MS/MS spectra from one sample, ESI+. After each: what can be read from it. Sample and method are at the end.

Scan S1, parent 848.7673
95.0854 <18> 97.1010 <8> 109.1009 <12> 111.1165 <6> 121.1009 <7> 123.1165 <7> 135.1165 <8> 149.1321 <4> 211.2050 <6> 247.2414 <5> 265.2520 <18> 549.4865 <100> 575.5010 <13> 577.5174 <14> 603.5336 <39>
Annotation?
triacylglycerol; TG 50:2; C53H98O6; [M+NH4]+. Elutes at 4031 s.

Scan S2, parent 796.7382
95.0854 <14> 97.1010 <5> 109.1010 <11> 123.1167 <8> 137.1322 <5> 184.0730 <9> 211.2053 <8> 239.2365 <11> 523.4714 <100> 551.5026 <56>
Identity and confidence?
Level 3: TG 46:0 | C49H94O6 | [M+NH4]+. Elutes at 4073 s.

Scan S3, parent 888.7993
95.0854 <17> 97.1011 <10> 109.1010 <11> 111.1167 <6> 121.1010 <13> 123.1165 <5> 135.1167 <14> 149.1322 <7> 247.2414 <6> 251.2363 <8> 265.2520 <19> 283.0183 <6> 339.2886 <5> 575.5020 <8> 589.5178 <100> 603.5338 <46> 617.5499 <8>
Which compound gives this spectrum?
Level 3: TG 53:3 | C56H102O6 | [M+NH4]+. Elutes at 4080 s.

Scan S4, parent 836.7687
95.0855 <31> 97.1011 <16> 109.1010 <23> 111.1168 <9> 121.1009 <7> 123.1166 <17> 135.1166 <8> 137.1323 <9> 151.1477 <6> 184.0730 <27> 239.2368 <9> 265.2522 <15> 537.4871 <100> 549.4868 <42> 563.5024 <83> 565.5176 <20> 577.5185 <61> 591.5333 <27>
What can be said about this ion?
Fragments: 563.5024 C36H67O4+, 537.4871 C34H65O4+. triacylglycerol; TG 49:1; C52H98O6; [M+NH4]+. Elutes at 4082 s.

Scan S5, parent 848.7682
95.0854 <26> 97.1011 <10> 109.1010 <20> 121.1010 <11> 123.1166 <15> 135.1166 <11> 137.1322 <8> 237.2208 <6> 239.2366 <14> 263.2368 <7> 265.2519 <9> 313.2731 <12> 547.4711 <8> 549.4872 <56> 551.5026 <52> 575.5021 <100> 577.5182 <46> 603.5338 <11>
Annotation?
triacylglycerol; TG 50:2; C53H98O6; [M+NH4]+. Elutes at 4095 s.

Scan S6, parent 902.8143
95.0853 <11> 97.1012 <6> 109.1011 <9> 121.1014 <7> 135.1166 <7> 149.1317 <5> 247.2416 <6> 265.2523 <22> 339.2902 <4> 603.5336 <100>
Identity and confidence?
Peaks explained: 603.5336 C39H71O4+, 265.2523 C18H33O+. [M+NH4]+ of TG 54:3, C57H104O6 (rule-based lipid annotation). Elutes at 4115 s.

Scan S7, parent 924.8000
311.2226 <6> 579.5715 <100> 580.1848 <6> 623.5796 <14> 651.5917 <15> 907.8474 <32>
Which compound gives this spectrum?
Best ion formula, uncertain: C59H106NO6+. Elutes at 4123 s.

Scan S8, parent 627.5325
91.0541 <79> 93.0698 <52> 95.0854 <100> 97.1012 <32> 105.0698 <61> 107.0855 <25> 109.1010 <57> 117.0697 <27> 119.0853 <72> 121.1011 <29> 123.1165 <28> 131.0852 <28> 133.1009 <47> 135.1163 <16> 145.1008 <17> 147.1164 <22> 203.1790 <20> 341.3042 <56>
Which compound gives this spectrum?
Fragment formulas: 341.3042 C21H41O3+, 119.0853 C9H11+, 109.1010 C8H13+, 105.0698 C8H9+, 95.0854 C7H11+, 91.0541 C7H7+. Ion C41H71O4+, likely [M+H-H2O]+ of C41H72O5; structure open. Elutes at 4214 s.

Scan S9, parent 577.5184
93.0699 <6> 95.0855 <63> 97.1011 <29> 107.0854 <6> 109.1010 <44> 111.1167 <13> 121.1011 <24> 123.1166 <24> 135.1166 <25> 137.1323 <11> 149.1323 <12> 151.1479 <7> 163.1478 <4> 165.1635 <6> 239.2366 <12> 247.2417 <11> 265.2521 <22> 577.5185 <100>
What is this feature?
The ion is C37H69O4+. Class: Glycerolipids. Elutes at 4234 s.

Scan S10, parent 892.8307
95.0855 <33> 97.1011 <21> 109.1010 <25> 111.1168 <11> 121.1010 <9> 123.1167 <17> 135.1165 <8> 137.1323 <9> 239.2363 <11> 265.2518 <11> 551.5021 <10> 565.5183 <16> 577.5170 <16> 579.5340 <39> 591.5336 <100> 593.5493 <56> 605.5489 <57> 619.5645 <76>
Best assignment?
triacylglycerol; TG 53:1; C56H106O6; [M+NH4]+. Only the total of carbons and double bonds is known. Elutes at 4261 s.

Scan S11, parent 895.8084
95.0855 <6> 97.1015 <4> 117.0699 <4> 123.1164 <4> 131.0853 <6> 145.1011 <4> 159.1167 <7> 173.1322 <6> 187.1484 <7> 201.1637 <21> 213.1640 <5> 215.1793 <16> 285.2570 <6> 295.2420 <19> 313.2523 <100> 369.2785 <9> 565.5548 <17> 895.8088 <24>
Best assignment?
Ion C59H107O5+, likely [M+H]+ of C59H106O5; structure open. Elutes at 4262 s.

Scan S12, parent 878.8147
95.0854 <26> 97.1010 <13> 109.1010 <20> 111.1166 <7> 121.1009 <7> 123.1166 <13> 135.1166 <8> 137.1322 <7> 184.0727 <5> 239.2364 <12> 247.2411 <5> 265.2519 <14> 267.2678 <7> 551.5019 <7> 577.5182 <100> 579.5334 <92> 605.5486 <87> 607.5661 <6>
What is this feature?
Lipid: TG 52:1 (C55H104O6, [M+NH4]+). Elutes at 4265 s.

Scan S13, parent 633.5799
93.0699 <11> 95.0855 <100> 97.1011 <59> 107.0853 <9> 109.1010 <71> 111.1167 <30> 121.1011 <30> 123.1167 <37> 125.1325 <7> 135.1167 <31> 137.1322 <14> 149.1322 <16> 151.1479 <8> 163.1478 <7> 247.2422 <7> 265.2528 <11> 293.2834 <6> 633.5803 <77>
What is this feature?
Fragment formulas: 109.1010 C8H13+, 95.0855 C7H11+. Best ion formula, uncertain: C41H77O4+. Elutes at 4304 s.

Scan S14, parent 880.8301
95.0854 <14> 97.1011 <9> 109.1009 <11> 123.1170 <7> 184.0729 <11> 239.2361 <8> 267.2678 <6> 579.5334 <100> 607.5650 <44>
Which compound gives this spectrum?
Level 3: TG 52:0 | C55H106O6 | [M+NH4]+. Elutes at 4430 s.

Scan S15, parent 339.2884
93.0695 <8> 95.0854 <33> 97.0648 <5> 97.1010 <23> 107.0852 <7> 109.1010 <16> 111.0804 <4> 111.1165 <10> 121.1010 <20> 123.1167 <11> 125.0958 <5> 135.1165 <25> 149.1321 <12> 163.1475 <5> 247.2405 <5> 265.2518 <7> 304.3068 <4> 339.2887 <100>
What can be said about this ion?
The ion is C21H39O3+. Elutes at 5322 s.

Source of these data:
Organism or sample type: Homo sapiens
Acquired on: LTQ Orbitrap Velos
Study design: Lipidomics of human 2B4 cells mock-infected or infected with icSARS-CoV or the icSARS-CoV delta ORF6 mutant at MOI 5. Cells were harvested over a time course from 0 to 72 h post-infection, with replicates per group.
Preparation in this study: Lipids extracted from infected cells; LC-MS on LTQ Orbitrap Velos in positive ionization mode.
Strain: 2B4
Dose: MOI 5
Material: cells
Treatment: icSARS-CoV infection
Method: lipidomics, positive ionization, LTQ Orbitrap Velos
Time: 48 h post-infection
Title: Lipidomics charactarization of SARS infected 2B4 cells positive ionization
Keywords: proteomics
Accession: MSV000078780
